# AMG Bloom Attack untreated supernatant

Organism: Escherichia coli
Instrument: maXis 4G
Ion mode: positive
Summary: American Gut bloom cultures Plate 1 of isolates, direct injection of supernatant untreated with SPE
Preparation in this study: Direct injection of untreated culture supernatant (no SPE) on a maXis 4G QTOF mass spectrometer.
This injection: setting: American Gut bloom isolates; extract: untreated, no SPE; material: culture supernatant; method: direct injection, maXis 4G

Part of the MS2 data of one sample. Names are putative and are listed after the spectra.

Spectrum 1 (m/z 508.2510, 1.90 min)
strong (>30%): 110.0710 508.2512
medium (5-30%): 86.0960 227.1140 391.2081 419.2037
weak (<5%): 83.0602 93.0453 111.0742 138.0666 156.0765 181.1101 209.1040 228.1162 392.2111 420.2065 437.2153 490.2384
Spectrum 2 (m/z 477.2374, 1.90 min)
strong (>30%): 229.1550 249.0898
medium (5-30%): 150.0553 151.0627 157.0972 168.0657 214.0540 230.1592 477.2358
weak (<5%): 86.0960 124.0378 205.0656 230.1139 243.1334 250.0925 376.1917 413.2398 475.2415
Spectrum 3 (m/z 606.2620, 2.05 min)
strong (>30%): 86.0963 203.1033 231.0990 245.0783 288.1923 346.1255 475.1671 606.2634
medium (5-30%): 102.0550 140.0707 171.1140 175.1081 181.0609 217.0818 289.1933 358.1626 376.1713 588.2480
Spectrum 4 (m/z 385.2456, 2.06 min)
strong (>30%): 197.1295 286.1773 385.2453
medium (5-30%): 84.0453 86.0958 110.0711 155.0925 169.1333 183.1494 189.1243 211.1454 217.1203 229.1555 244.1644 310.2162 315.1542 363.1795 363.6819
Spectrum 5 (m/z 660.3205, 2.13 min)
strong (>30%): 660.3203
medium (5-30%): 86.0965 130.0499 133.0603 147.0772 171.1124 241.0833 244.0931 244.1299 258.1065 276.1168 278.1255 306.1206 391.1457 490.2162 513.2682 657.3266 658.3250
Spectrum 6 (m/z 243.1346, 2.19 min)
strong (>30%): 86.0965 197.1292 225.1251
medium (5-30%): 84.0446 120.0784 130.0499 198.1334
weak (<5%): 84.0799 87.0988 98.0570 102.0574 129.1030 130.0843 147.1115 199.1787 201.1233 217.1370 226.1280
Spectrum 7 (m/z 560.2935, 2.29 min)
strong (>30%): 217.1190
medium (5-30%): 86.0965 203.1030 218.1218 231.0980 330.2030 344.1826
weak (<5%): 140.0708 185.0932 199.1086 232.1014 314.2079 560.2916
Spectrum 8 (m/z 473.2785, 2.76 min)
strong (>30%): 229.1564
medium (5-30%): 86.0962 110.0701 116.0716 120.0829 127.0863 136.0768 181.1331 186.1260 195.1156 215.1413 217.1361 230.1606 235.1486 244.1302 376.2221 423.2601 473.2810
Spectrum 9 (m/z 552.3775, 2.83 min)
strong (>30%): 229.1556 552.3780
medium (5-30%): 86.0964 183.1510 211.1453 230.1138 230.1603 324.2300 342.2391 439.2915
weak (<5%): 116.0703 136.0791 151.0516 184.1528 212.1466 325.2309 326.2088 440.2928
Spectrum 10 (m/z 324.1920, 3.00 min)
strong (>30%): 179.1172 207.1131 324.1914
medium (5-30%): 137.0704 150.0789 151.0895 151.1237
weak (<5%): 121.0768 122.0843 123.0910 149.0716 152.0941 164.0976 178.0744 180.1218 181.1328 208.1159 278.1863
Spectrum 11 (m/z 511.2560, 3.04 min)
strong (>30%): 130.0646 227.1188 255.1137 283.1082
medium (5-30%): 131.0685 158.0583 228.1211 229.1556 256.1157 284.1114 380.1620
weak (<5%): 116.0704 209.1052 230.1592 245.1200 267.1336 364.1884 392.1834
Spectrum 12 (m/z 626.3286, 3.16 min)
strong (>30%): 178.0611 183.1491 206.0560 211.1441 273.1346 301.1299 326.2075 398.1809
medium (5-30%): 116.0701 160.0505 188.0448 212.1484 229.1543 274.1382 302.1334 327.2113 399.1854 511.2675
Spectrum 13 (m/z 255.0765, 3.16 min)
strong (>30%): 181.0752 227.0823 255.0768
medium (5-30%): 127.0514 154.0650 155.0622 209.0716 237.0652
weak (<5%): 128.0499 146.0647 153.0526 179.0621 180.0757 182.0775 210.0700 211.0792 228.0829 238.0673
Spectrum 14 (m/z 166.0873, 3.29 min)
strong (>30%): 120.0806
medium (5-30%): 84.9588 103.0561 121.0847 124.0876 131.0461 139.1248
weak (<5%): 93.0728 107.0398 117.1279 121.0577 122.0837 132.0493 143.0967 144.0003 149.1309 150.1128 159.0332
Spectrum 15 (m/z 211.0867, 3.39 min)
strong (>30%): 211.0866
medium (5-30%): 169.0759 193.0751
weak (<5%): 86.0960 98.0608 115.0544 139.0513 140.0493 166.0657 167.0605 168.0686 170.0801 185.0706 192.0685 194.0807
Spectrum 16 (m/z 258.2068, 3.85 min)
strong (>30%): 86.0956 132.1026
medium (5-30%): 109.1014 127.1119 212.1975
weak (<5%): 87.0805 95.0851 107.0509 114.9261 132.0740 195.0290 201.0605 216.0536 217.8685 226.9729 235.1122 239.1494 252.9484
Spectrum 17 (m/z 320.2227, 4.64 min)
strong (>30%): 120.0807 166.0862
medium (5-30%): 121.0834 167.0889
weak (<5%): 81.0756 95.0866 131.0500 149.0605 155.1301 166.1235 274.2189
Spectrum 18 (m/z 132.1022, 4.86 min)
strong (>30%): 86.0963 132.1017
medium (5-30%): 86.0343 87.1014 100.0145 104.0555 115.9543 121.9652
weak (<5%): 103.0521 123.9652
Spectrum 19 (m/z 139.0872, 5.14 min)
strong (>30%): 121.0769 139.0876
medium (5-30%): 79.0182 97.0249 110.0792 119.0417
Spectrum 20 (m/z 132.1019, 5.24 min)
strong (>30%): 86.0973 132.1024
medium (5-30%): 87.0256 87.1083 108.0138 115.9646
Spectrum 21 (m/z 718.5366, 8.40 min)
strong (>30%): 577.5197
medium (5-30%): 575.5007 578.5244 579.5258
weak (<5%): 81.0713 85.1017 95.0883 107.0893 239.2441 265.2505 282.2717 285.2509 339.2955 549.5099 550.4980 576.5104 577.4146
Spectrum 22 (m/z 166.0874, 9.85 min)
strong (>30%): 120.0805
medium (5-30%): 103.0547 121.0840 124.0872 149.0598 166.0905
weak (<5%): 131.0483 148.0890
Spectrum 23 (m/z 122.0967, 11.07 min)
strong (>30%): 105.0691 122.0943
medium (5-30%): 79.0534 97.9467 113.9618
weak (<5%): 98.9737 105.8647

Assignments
1 (508.2510): Likely formula C22H33N7O7 ([M+H]+, ion C22H34N7O7+). Confidence 0.94.
Ranked candidates for C22H33N7O7 [M+H]+: CCC(C)C(NC(=O)CNC(=O)C1CCC(=O)N1)C(=O)NC(Cc1cnc[nH]1)C(=O)NC(C)C(=O)O (in silico) (0.21) | other (0.79)
Annotated peaks: 83.0602 C4H7N2+ | 86.0960 C5H12N+ | 110.0710 C5H8N3+ | 209.1040 C9H13N4O2+ | 227.1140 C9H15N4O3+ | 391.2081 C18H27N6O4+ (C4H7NO3 lost) | 419.2037 C19H27N6O5+ (C3H7NO2 lost) | 437.2153 C19H29N6O6+ (C3H5NO lost) | 490.2384 C22H32N7O6+ (H2O lost) | 508.2512 C22H34N7O7+ (precursor)
2 (477.2374): Likely formula C20H36N4O7S ([M+H]+, ion C20H37N4O7S+). Class: Polypeptides.
Ranked candidates for C20H36N4O7S [M+H]+: CCC(C)C(NC(=O)C1CCCN1C(=O)C(CCS(C)=O)NC(=O)C(N)C(C)O)C(=O)O (in silico) (0.08) | CC(C)CC(NC(=O)C1CCCN1C(=O)C(CCS(C)=O)NC(=O)C(N)C(C)O)C(=O)O (in silico) (0.03) | other (0.89)
Annotated peaks: 150.0553 C8H8NO2+ | 151.0627 C8H9NO2+• | 157.0972 C7H13N2O2+ | 168.0657 C8H10NO3+ | 229.1550 C11H21N2O3+ | 477.2358 C20H37N4O7S+ (precursor)
3 (606.2620): Likely formula C24H39N5O13 ([M+H]+, ion C24H40N5O13+). Confidence 0.99.
Annotated peaks: 86.0963 C5H12N+ | 102.0550 C4H8NO2+ | 140.0707 C7H10NO2+ | 175.1081 C7H15N2O3+ | 181.0609 C8H9N2O3+ | 203.1033 C8H15N2O4+ | 217.0818 C8H13N2O5+ | 231.0990 C12H13N3O2+• | 245.0783 C12H11N3O3+• | 288.1923 C13H26N3O4+ | 376.1713 C15H26N3O8+ | 475.1671 C18H27N4O11+ (C6H13NO2 lost) | 588.2480 C24H38N5O12+ (H2O lost) | 606.2634 C24H40N5O13+ (precursor)
4 (385.2456): Likely formula C18H32N4O5 ([M+H]+, ion C18H33N4O5+). Class: Polypeptides. Confidence 0.96.
Ranked candidates for C18H32N4O5 [M+H]+: CC(C)CC(NC(=O)C1CCCN1C(=O)C(N)C(C)C)C(=O)NCC(=O)O (in silico) (0.15) | CCC(C)C(NC(=O)C1CCCN1C(=O)C(N)C(C)C)C(=O)NCC(=O)O (in silico) (0.04) | other (0.81)
Annotated peaks: 84.0453 C4H6NO+ | 86.0958 C5H12N+ | 110.0711 C5H8N3+ | 155.0925 C6H11N4O+ | 169.1333 C9H17N2O+ | 183.1494 C10H19N2O+ | 189.1243 C8H17N2O3+ (C10H16N2O2 lost) | 197.1295 C10H17N2O2+ (C8H16N2O3 lost) | 229.1555 C11H21N2O3+ (C7H12N2O2 lost) | 244.1644 C11H22N3O3+ (C7H11NO2 lost) | 385.2453 C18H33N4O5+ (precursor)
5 (660.3205): Likely formula C27H45N7O12 ([M+H]+, ion C27H46N7O12+). Confidence 0.98.
Annotated peaks: 86.0965 C5H12N+ | 130.0499 C5H8NO3+ | 133.0603 C4H9N2O3+ | 147.0772 C5H11N2O3+ | 171.1124 C8H15N2O2+ | 241.0833 C11H9N6O+ | 276.1168 C8H16N6O5+• | 278.1255 C12H16N5O3+ | 391.1457 C14H23N4O9+ | 660.3203 C27H46N7O12+ (precursor)
6 (243.1346): Likely formula C11H18N2O4 ([M+H]+, ion C11H19N2O4+). Class: Carboxylic acids and derivatives. Confidence 0.97.
Ranked candidates for C11H18N2O4 [M+H]+: CC(C)CC1NC(=O)C(CCC(=O)O)NC1=O (0.38) | Pyroglutamylleucine, CC(C)CC(NC(=O)C1CCC(=O)N1)C(=O)O (0.06) | 3-(5-butan-2-yl-3,6-dioxopiperazin-2-yl)propanoic acid, CCC(C)C1NC(=O)C(CCC(=O)O)NC1=O (0.06) | other (0.50)
Annotated peaks: 84.0446 C4H6NO+ (C7H13NO3 lost) | 84.0799 C5H10N+ (C6H9NO4 lost) | 86.0965 C5H12N+ (C6H7NO4 lost) | 130.0499 C5H8NO3+ (C6H11NO lost) | 197.1292 C10H17N2O2+ (CH2O2 lost)
7 (560.2935): Likely formula C24H41N5O10 ([M+H]+, ion C24H42N5O10+). Confidence 0.98.
Ranked candidates for C24H41N5O10 [M+H]+: CCC(C)C(NC(=O)C(CCC(=O)O)NC(=O)C(N)C(C)O)C(=O)N1CCCC1C(=O)NC(C(=O)O)C(C)O (in silico) (0.12) | CC(C)CC(NC(=O)C(CCC(=O)O)NC(=O)C(N)C(C)O)C(=O)N1CCCC1C(=O)NC(C(=O)O)C(C)O (in silico) (0.07) | other (0.81)
Annotated peaks: 86.0965 C5H12N+ | 140.0708 C7H10NO2+ | 203.1030 C8H15N2O4+ | 217.1190 C9H17N2O4+ | 231.0980 C9H15N2O5+ | 330.2030 C15H28N3O5+ | 560.2916 C24H42N5O10+ (precursor)
8 (473.2785): Likely formula C25H36N4O5 ([M+H]+, ion C25H37N4O5+). Confidence 0.94.
Ranked candidates for C25H36N4O5 [M+H]+: CCC(C)C(NC(=O)C1CCCN1C(=O)C(Cc1ccccc1)NC(=O)C1CCCN1)C(=O)O (in silico) (0.08) | CC(C)CC(NC(=O)C1CCCN1C(=O)C(Cc1ccccc1)NC(=O)C1CCCN1)C(=O)O (in silico) (0.06) | other (0.86)
Annotated peaks: 86.0962 C5H12N+ | 110.0701 C5H8N3+ | 127.0863 C6H11N2O+ | 181.1331 C10H17N2O+ | 195.1156 C15H15+ | 215.1413 C13H17N3+• | 229.1564 C14H19N3+• | 235.1486 C18H19+ | 376.2221 C20H30N3O4+ (C5H7NO lost) | 423.2601 C21H35N4O5+ (C4H2 lost) | 473.2810 C25H37N4O5+ (precursor)
9 (552.3775): Likely formula C28H49N5O6 ([M+H]+, ion C28H50N5O6+).
Ranked candidates for C28H49N5O6 [M+H]+: CCC(C)C(N)C(=O)N1CCCC1C(=O)NC(C(=O)N1CCCC1C(=O)NC(C(=O)O)C(C)CC)C(C)CC (in silico) (0.10) | CC(C)CC(N)C(=O)N1CCCC1C(=O)NC(CC(C)C)C(=O)N1CCCC1C(=O)NC(CC(C)C)C(=O)O (0.04) | other (0.86)
Annotated peaks: 86.0964 C5H12N+ | 116.0703 C5H10NO2+ | 211.1453 C11H19N2O2+ | 229.1556 C11H21N2O3+ | 230.1138 C9H16N3O4+ | 342.2391 C17H32N3O4+ | 439.2915 C22H39N4O5+ (C6H11NO lost) | 552.3780 C28H50N5O6+ (precursor)
10 (324.1920): Likely formula C16H25N3O4 ([M+H]+, ion C16H26N3O4+). Class: Carboxylic acids and derivatives.
Annotated peaks: 121.0768 C7H9N2+ | 123.0910 C7H11N2+ | 137.0704 C7H9N2O+ (C9H17NO3 lost) | 149.0716 C8H9N2O+ (C8H17NO3 lost) | 150.0789 C8H10N2O+• | 151.1237 C9H15N2+ (C7H11NO4 lost) | 179.1172 C10H15N2O+ (C6H11NO3 lost) | 181.1328 C10H17N2O+ (C6H9NO3 lost) | 207.1131 C11H15N2O2+ (C5H11NO2 lost) | 278.1863 C15H24N3O2+ (CH2O2 lost) | 324.1914 C16H26N3O4+ (precursor)
11 (511.2560): Likely formula C27H34N4O6 ([M+H]+, ion C27H35N4O6+).
Annotated peaks: 130.0646 C9H8N+ | 227.1188 C14H15N2O+ | 229.1556 C11H21N2O3+ | 255.1137 C15H15N2O2+ | 283.1082 C16H15N2O3+
12 (626.3286): Likely formula C31H43N7O7 ([M+H]+, ion C31H44N7O7+). Confidence 0.96.
Annotated peaks: 116.0701 C5H10NO2+ | 160.0505 C8H6N3O+ | 178.0611 C8H8N3O2+ | 183.1491 C10H19N2O+ | 188.0448 C9H6N3O2+ | 206.0560 C9H8N3O3+ | 211.1441 C11H19N2O2+ | 229.1543 C11H21N2O3+ | 398.1809 C20H24N5O4+
13 (255.0765): Likely formula C14H10N2O3 ([M+H]+, ion C14H11N2O3+).
Ranked candidates for C14H10N2O3 [M+H]+: 9H-Pyrido(3,4-b)indole-3-carboxylic acid, 1-acetyl-, CC(=O)c1nc(C(=O)O)cc2c1[nH]c1ccccc12 (0.15) | O=C(O)c1cc2c([nH]c3ccccc32)c(C=CO)n1 (in silico) (0.10) | other (0.75)
Annotated peaks: 128.0499 C9H6N+ (C5H5NO3 lost) | 154.0650 C11H8N+ (C3H3NO3 lost) | 181.0752 C12H9N2+ (C2H2O3 lost) | 209.0716 C13H9N2O+ (CH2O2 lost) | 227.0823 C13H11N2O2+ (CO lost) | 237.0652 C14H9N2O2+ (H2O lost) | 255.0768 C14H11N2O3+ (precursor)
14 (166.0873): Likely formula C9H11NO2 ([M+H]+, ion C9H12NO2+). Confidence 1.00.
Ranked candidates: Cinnamic acid, O=C(O)C=Cc1ccccc1 as [M+NH4]+ (0.17) | Phenylalanine, NC(Cc1ccccc1)C(=O)O as [M+H]+ (0.11) | other (0.72)
Annotated peaks: 120.0806 C8H10N+ (CH2O2 lost)
15 (211.0867): Level 2: 1-acetyl beta carboline | C13H10N2O | [M+H]+ | O=C(C)c1nccc2c1[nH]c1ccccc12.
Annotated peaks: 166.0657 C12H8N+ (CH3NO lost) | 167.0605 C11H7N2+ (C2H4O lost) | 169.0759 C11H9N2+ (C2H2O lost) | 185.0706 C11H9N2O+ (C2H2 lost) | 192.0685 C13H8N2+• | 193.0751 C13H9N2+ (H2O lost) | 211.0866 C13H11N2O+ (precursor)
16 (258.2068): Likely formula C14H27NO3 ([M+H]+, ion C14H28NO3+). Class: Carboxylic acids and derivatives.
Ranked candidates for C14H27NO3 [M+H]+: Leu-C8:0, CCCCCCCC(=O)NC(CC(C)C)C(=O)O (0.14) | 3-methyl-2-(octanoylamino)pentanoic acid, CCCCCCCC(=O)NC(C(=O)O)C(C)CC (in silico) (0.06) | other (0.80)
Annotated peaks: 86.0956 C5H12N+ (C9H16O3 lost) | 109.1014 C8H13+ (C6H15NO3 lost) | 127.1119 C8H15O+ (C6H13NO2 lost) | 132.1026 C6H14NO2+ (C8H14O lost)
17 (320.2227): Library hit: Phe-C10:0; C19H29NO3; [M+H]+; C(=O)(O)C(Cc1ccccc1)NC(=O)CCCCCCCCC.
Annotated peaks: 120.0807 C8H10N+ phenylalanine immonium | 131.0500 C9H7O+ (C10H23NO2 lost) | 149.0605 C9H9O2+ (C10H21NO lost) | 166.0862 C9H12NO2+ (C10H18O lost)
18 (132.1022): Likely formula C6H13NO2 ([M+H]+, ion C6H14NO2+).
Ranked candidates for C6H13NO2 [M+H]+: Leucine, CC(C)CC(N)C(=O)O (0.19) | Isoleucine, CCC(C)C(N)C(=O)O (0.13) | other (0.68)
Annotated peaks: 86.0963 C5H12N+ (CH2O2 lost) | 132.1017 C6H14NO2+ (precursor)
19 (139.0872): Likely formula C7H10N2O ([M+H]+, ion C7H11N2O+).
Ranked candidates for C7H10N2O [M+H]+: (5-cyclopropyl-1H-imidazol-2-yl)methanol, OCc1ncc(C2CC2)[nH]1 (0.16) | (2-cyclopropyl-1H-imidazol-5-yl)methanol, OCc1cnc(C2CC2)[nH]1 (0.05) | other (0.79)
Annotated peaks: 79.0182 C5H3O+ (C2H8N2 lost) | 121.0769 C7H9N2+ (H2O lost) | 139.0876 C7H11N2O+ (precursor)
20 (132.1019): Likely formula C6H13NO2 ([M+H]+, ion C6H14NO2+). Confidence 0.97.
Ranked candidates for C6H13NO2 [M+H]+: Isoleucine, CCC(C)C(N)C(=O)O (0.30) | Leucine, CC(C)CC(N)C(=O)O (0.04) | other (0.66)
Annotated peaks: 86.0973 C5H12N+ (CH2O2 lost) | 132.1024 C6H14NO2+ (precursor)
21 (718.5366): PE 34:1, C39H76NO8P, [M+H]+; phosphatidylethanolamine by its class-specific fragments.
Annotated peaks: 575.5007 C37H67O4+ (C2H10NO4P lost) | 577.5197 C37H69O4+ (C2H8NO4P lost)
22 (166.0874): [M+H]+ of Phenylalanine (C9H11NO2); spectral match. NC(Cc1ccccc1)C(=O)O.
Annotated peaks: 103.0547 C8H7+ (CH5NO2 lost) | 120.0805 C8H10N+ (CH2O2 lost) | 131.0483 C9H7O+ (H2O + NH3 lost) | 149.0598 C9H9O2+ (NH3 lost)
23 (122.0967): The ion is C8H12N+. Confidence 0.99.
Annotated peaks: 79.0534 C6H7+ (C2H5N lost) | 105.0691 C8H9+ (NH3 lost)
